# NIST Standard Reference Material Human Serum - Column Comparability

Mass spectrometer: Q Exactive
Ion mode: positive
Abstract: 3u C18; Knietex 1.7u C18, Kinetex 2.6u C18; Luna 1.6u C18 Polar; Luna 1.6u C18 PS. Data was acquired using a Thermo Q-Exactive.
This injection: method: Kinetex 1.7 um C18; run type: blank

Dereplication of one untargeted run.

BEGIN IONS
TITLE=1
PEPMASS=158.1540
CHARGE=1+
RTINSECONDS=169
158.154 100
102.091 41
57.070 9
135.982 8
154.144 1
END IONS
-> Likely formula C9H19NO ([M+H]+, ion C9H20NO+).
Chance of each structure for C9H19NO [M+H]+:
30% N,N-dibutylformamide, CCCCN(C=O)CCCC
7% N-tert-butyl-2,2-dimethylpropanamide, CC(C)(C)NC(=O)C(C)(C)C
63% other
Peak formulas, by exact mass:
57.070 C4H9+
102.091 C5H12NO+
158.154 C9H20NO+ (precursor)

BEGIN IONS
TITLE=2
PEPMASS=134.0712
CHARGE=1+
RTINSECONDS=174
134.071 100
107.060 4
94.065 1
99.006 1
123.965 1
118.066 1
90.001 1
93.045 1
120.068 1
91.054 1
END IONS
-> Likely formula C7H7N3 ([M+H]+, ion C7H8N3+).
Chance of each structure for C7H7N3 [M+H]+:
11% 6-Aminoindazole, Nc1ccc2cn[nH]c2c1
89% other
Peak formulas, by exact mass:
93.045 C5H5N2+
94.065 C6H8N+
107.060 C6H7N2+
134.071 C7H8N3+ (precursor)

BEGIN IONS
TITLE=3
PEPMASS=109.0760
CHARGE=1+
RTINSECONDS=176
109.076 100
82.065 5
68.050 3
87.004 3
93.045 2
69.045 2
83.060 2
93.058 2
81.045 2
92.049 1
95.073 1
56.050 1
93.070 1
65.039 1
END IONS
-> Ion formula C6H9N2+; adduct and structure open. Possibly formed in the source.
Peak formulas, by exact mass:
56.050 C3H6N+
65.039 C5H5+
68.050 C4H6N+
69.045 C3H5N2+
81.045 C4H5N2+
82.065 C5H8N+
83.060 C4H7N2+
92.049 C6H6N+
93.045 C5H5N2+
93.058 C6H7N+•
109.076 C6H9N2+ (precursor)

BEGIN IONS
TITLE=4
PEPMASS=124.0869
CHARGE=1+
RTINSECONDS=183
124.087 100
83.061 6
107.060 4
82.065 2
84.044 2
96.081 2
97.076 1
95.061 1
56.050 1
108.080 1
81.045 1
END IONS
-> Ion formula C6H10N3+; adduct and structure open. Class: Diazines.
Peak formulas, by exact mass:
56.050 C3H6N+
81.045 C4H5N2+
82.065 C5H8N+
83.061 C4H7N2+
95.061 C5H7N2+
97.076 C5H9N2+
107.060 C6H7N2+
124.087 C6H10N3+ (precursor)

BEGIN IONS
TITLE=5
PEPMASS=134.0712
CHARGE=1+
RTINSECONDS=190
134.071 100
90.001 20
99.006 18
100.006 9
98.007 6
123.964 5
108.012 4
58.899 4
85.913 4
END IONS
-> No confident match or formula.

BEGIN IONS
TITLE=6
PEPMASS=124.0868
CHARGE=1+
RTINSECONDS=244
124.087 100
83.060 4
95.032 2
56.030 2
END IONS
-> Ion formula C6H10N3+; adduct and structure open.
Peak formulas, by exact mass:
83.060 C4H7N2+
124.087 C6H10N3+ (precursor)

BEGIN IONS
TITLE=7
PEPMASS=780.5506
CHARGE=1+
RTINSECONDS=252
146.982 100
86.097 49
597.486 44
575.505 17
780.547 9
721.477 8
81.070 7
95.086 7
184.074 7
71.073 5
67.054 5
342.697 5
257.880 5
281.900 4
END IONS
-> Likely formula C42H80NO8P ([M+Na]+, ion C42H80NNaO8P+). Class: Glycerophospholipids.
Peak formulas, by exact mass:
67.054 C5H7+
81.070 C6H9+
86.097 C5H12N+
95.086 C7H11+
146.982 C2H5NaO4P+
575.505 C37H67O4+
721.477 C39H71NaO8P+
780.547 C42H80NNaO8P+ (precursor)

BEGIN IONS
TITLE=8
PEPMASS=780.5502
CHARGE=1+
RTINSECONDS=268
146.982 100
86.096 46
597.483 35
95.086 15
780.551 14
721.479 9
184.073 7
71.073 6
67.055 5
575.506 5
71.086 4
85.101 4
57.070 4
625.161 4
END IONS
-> Likely formula C42H80NO8P ([M+Na]+, ion C42H80NNaO8P+). Class: Glycerophospholipids.
Peak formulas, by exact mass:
57.070 C4H9+
67.055 C5H7+
71.086 C5H11+
85.101 C6H13+
86.096 C5H12N+
95.086 C7H11+
146.982 C2H5NaO4P+
721.479 C39H71NaO8P+
780.551 C42H80NNaO8P+ (precursor)

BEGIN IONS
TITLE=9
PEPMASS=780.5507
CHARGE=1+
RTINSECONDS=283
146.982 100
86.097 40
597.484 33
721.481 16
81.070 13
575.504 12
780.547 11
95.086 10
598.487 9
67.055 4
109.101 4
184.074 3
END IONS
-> Likely formula C42H80NO8P ([M+Na]+, ion C42H80NNaO8P+). Class: Glycerophospholipids.
Peak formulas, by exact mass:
67.055 C5H7+
81.070 C6H9+
86.097 C5H12N+
95.086 C7H11+
146.982 C2H5NaO4P+
575.504 C37H67O4+
780.547 C42H80NNaO8P+ (precursor)

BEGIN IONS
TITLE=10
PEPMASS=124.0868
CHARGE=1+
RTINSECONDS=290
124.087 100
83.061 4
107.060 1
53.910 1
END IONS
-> Ion formula C6H10N3+; adduct and structure open.
Peak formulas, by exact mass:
83.061 C4H7N2+
107.060 C6H7N2+
124.087 C6H10N3+ (precursor)

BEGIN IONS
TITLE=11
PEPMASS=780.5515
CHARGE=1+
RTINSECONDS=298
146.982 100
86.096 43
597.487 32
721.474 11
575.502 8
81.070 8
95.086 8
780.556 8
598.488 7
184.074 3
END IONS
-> Likely formula C42H80NO8P ([M+Na]+, ion C42H80NNaO8P+). Class: Glycerophospholipids.
Peak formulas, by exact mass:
81.070 C6H9+
86.096 C5H12N+
95.086 C7H11+
146.982 C2H5NaO4P+
780.556 C42H80NNaO8P+ (precursor)

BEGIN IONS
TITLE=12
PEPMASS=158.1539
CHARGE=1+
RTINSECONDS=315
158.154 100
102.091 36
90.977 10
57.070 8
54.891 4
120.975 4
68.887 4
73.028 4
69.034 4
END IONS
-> Likely formula C9H19NO ([M+H]+, ion C9H20NO+).
Peak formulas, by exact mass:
57.070 C4H9+
69.034 C4H5O+
102.091 C5H12NO+
158.154 C9H20NO+ (precursor)

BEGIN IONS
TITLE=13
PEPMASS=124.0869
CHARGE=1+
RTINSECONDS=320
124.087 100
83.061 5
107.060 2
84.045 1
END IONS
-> Ion formula C6H10N3+; adduct and structure open.
Peak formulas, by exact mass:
83.061 C4H7N2+
107.060 C6H7N2+
124.087 C6H10N3+ (precursor)

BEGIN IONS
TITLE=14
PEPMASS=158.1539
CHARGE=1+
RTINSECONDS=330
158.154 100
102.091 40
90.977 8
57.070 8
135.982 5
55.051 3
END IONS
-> Likely formula C9H19NO ([M+H]+, ion C9H20NO+).
Chance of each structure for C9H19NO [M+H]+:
30% N,N-dibutylformamide, CCCCN(C=O)CCCC
70% other
Peak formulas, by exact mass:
57.070 C4H9+
102.091 C5H12NO+
158.154 C9H20NO+ (precursor)

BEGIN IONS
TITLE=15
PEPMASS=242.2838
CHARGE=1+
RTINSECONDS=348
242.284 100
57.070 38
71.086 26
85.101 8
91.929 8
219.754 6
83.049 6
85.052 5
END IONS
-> Ion formula C16H36N+; adduct and structure open. Class: Organonitrogen compounds.
Peak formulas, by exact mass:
57.070 C4H9+
71.086 C5H11+
85.101 C6H13+
242.284 C16H36N+ (precursor)

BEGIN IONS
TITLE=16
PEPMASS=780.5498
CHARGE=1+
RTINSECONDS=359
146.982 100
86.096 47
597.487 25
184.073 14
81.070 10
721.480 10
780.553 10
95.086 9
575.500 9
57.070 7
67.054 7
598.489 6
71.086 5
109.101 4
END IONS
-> Likely formula C42H80NO8P ([M+Na]+, ion C42H80NNaO8P+). Class: Glycerophospholipids.
Peak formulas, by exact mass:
57.070 C4H9+
67.054 C5H7+
71.086 C5H11+
81.070 C6H9+
86.096 C5H12N+
95.086 C7H11+
109.101 C8H13+
146.982 C2H5NaO4P+
575.500 C35H68NaO4+
721.480 C39H71NaO8P+
780.553 C42H80NNaO8P+ (precursor)

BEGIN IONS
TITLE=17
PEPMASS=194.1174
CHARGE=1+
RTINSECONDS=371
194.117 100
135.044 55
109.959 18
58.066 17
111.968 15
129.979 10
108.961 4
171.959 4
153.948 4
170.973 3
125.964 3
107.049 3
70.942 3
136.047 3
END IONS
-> Ion formula C11H16NO2+; adduct and structure open.
Chance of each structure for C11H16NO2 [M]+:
21% (4-carboxyphenyl)methyl-trimethylazanium, C[N+](C)(C)Cc1ccc(C(=O)O)cc1
79% other
Peak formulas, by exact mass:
58.066 C3H8N+
107.049 C7H7O+
135.044 C8H7O2+
194.117 C11H16NO2+ (precursor)

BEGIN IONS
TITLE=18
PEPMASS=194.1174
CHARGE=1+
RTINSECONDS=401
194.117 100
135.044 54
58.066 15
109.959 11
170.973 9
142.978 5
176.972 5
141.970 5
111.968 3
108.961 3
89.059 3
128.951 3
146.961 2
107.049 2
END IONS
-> Ion formula C11H16NO2+; adduct and structure open.
Chance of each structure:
6% 4-[2-(methylamino)propyl]benzoic acid, CNC(C)Cc1ccc(C(=O)O)cc1 as [M+H]+
6% 3,4-Methylenedioxy-N-methylamphetamine (MDMA), CNC(C)Cc1ccc2c(c1)OCO2 as [M+H]+
5% (4-carboxyphenyl)methyl-trimethylazanium, C[N+](C)(C)Cc1ccc(C(=O)O)cc1 as [M]+
83% other
Peak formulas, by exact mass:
58.066 C3H8N+
107.049 C7H7O+
135.044 C8H7O2+
194.117 C11H16NO2+ (precursor)

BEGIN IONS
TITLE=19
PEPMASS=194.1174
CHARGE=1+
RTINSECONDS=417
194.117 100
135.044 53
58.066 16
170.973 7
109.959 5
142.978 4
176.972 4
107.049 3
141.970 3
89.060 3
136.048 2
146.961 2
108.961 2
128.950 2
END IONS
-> Ion formula C11H16NO2+; adduct and structure open.
Chance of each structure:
6% 4-[2-(methylamino)propyl]benzoic acid, CNC(C)Cc1ccc(C(=O)O)cc1 as [M+H]+
6% 3,4-Methylenedioxy-N-methylamphetamine (MDMA), CNC(C)Cc1ccc2c(c1)OCO2 as [M+H]+
5% (4-carboxyphenyl)methyl-trimethylazanium, C[N+](C)(C)Cc1ccc(C(=O)O)cc1 as [M]+
83% other
Peak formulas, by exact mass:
58.066 C3H8N+
107.049 C7H7O+
135.044 C8H7O2+
194.117 C11H16NO2+ (precursor)

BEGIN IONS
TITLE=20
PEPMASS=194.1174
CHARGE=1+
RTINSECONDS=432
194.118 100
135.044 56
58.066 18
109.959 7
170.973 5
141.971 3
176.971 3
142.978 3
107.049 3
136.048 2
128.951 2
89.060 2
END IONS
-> Ion formula C11H16NO2+; adduct and structure open.
Chance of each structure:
6% 4-[2-(methylamino)propyl]benzoic acid, CNC(C)Cc1ccc(C(=O)O)cc1 as [M+H]+
6% 3,4-Methylenedioxy-N-methylamphetamine (MDMA), CNC(C)Cc1ccc2c(c1)OCO2 as [M+H]+
5% (4-carboxyphenyl)methyl-trimethylazanium, C[N+](C)(C)Cc1ccc(C(=O)O)cc1 as [M]+
83% other
Peak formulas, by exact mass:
58.066 C3H8N+
107.049 C7H7O+
135.044 C8H7O2+
194.118 C11H16NO2+ (precursor)

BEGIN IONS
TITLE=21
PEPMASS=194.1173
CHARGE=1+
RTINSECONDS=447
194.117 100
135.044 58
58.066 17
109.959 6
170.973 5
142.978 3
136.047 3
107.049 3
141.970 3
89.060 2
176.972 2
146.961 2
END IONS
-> Ion formula C11H16NO2+; adduct and structure open.
Chance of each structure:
6% 4-[2-(methylamino)propyl]benzoic acid, CNC(C)Cc1ccc(C(=O)O)cc1 as [M+H]+
6% 3,4-Methylenedioxy-N-methylamphetamine (MDMA), CNC(C)Cc1ccc2c(c1)OCO2 as [M+H]+
5% (4-carboxyphenyl)methyl-trimethylazanium, C[N+](C)(C)Cc1ccc(C(=O)O)cc1 as [M]+
83% other
Peak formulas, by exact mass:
58.066 C3H8N+
107.049 C7H7O+
135.044 C8H7O2+
194.117 C11H16NO2+ (precursor)

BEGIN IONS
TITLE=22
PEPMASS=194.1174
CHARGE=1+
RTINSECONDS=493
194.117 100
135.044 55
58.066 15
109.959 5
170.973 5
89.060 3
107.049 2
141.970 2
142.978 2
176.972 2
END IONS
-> Ion formula C11H16NO2+; adduct and structure open.
Chance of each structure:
6% 4-[2-(methylamino)propyl]benzoic acid, CNC(C)Cc1ccc(C(=O)O)cc1 as [M+H]+
6% 3,4-Methylenedioxy-N-methylamphetamine (MDMA), CNC(C)Cc1ccc2c(c1)OCO2 as [M+H]+
5% (4-carboxyphenyl)methyl-trimethylazanium, C[N+](C)(C)Cc1ccc(C(=O)O)cc1 as [M]+
83% other
Peak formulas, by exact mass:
58.066 C3H8N+
107.049 C7H7O+
135.044 C8H7O2+
194.117 C11H16NO2+ (precursor)

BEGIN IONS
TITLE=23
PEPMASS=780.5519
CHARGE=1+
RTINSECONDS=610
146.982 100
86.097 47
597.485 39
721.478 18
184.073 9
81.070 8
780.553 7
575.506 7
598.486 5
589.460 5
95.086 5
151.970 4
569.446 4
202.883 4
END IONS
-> Likely formula C42H80NO8P ([M+Na]+, ion C42H80NNaO8P+). Class: Glycerophospholipids.
Peak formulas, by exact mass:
81.070 C6H9+
86.097 C5H12N+
95.086 C7H11+
146.982 C2H5NaO4P+
721.478 C39H71NaO8P+
780.553 C42H80NNaO8P+ (precursor)

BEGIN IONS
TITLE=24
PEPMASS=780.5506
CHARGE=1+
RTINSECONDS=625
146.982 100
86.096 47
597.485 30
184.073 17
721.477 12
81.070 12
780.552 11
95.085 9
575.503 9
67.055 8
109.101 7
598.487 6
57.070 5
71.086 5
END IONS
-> Likely formula C42H80NO8P ([M+Na]+, ion C42H80NNaO8P+). Class: Glycerophospholipids.
Peak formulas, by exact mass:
57.070 C4H9+
67.055 C5H7+
71.086 C5H11+
81.070 C6H9+
86.096 C5H12N+
95.085 C7H11+
109.101 C8H13+
146.982 C2H5NaO4P+
721.477 C39H71NaO8P+
780.552 C42H80NNaO8P+ (precursor)

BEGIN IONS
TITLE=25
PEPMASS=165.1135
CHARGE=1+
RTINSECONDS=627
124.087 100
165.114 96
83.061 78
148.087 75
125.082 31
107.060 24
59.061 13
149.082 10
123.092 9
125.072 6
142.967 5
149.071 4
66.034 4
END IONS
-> Ion formula C8H13N4+; adduct and structure open.
Peak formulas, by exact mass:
59.061 C2H7N2+
83.061 C4H7N2+
107.060 C6H7N2+
123.092 C7H11N2+
124.087 C6H10N3+
125.082 C5H9N4+
148.087 C8H10N3+
149.082 C7H9N4+
165.114 C8H13N4+ (precursor)

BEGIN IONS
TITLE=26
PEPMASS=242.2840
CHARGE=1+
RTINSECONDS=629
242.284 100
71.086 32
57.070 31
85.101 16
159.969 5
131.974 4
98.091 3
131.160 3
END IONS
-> Ion formula C16H36N+; adduct and structure open. Class: Organonitrogen compounds.
Peak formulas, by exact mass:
57.070 C4H9+
71.086 C5H11+
85.101 C6H13+
242.284 C16H36N+ (precursor)

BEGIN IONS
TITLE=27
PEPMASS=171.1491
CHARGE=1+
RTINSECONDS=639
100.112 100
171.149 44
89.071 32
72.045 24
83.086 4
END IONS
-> Likely formula C9H18N2O ([M+H]+, ion C9H19N2O+).
Peak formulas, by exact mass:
72.045 C3H6NO+
83.086 C6H11+
89.071 C3H9N2O+
100.112 C6H14N+
171.149 C9H19N2O+ (precursor)

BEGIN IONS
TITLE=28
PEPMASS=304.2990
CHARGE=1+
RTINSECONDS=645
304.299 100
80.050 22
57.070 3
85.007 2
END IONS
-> Ion formula C21H38N+; adduct and structure open. Class: Pyridines and derivatives.
Peak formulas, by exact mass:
57.070 C4H9+
80.050 C5H6N+
304.299 C21H38N+ (precursor)

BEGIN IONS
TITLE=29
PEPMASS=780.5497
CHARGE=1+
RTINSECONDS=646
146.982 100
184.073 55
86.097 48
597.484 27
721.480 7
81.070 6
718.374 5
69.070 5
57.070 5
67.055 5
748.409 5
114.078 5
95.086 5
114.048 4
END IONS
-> Likely formula C42H80NO8P ([M+Na]+, ion C42H80NNaO8P+). Class: Glycerophospholipids.
Peak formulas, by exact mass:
57.070 C4H9+
67.055 C5H7+
69.070 C5H9+
81.070 C6H9+
86.097 C5H12N+
95.086 C7H11+
146.982 C2H5NaO4P+
721.480 C39H71NaO8P+

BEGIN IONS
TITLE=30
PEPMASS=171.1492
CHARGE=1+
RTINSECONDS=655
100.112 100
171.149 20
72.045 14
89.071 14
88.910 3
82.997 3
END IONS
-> Likely formula C9H18N2O ([M+H]+, ion C9H19N2O+).
Peak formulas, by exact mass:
72.045 C3H6NO+
89.071 C3H9N2O+
100.112 C6H14N+
171.149 C9H19N2O+ (precursor)

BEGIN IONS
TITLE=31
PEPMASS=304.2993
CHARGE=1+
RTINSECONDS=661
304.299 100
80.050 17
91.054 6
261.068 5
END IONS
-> Ion formula C21H38N+; adduct and structure open. Class: Pyridines and derivatives.
Peak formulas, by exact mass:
80.050 C5H6N+
91.054 C7H7+
304.299 C21H38N+ (precursor)

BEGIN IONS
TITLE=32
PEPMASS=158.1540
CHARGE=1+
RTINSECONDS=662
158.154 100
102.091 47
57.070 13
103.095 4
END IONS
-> Likely formula C9H19NO ([M+H]+, ion C9H20NO+).
Peak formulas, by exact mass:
57.070 C4H9+
102.091 C5H12NO+
158.154 C9H20NO+ (precursor)

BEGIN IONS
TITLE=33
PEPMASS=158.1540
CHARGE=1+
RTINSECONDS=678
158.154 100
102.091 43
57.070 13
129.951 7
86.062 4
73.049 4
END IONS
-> Likely formula C9H19NO ([M+H]+, ion C9H20NO+).
Chance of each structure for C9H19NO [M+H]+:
29% N,N-dibutylformamide, CCCCN(C=O)CCCC
6% N-tert-butyl-2,2-dimethylpropanamide, CC(C)(C)NC(=O)C(C)(C)C
65% other
Peak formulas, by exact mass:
57.070 C4H9+
102.091 C5H12NO+
158.154 C9H20NO+ (precursor)

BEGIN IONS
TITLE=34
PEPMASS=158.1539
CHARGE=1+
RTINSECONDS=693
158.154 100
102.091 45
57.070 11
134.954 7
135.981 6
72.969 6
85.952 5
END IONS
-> Likely formula C9H19NO ([M+H]+, ion C9H20NO+).
Chance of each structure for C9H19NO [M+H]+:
31% N,N-dibutylformamide, CCCCN(C=O)CCCC
6% N-tert-butyl-2,2-dimethylpropanamide, CC(C)(C)NC(=O)C(C)(C)C
63% other
Peak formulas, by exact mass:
57.070 C4H9+
102.091 C5H12NO+
158.154 C9H20NO+ (precursor)
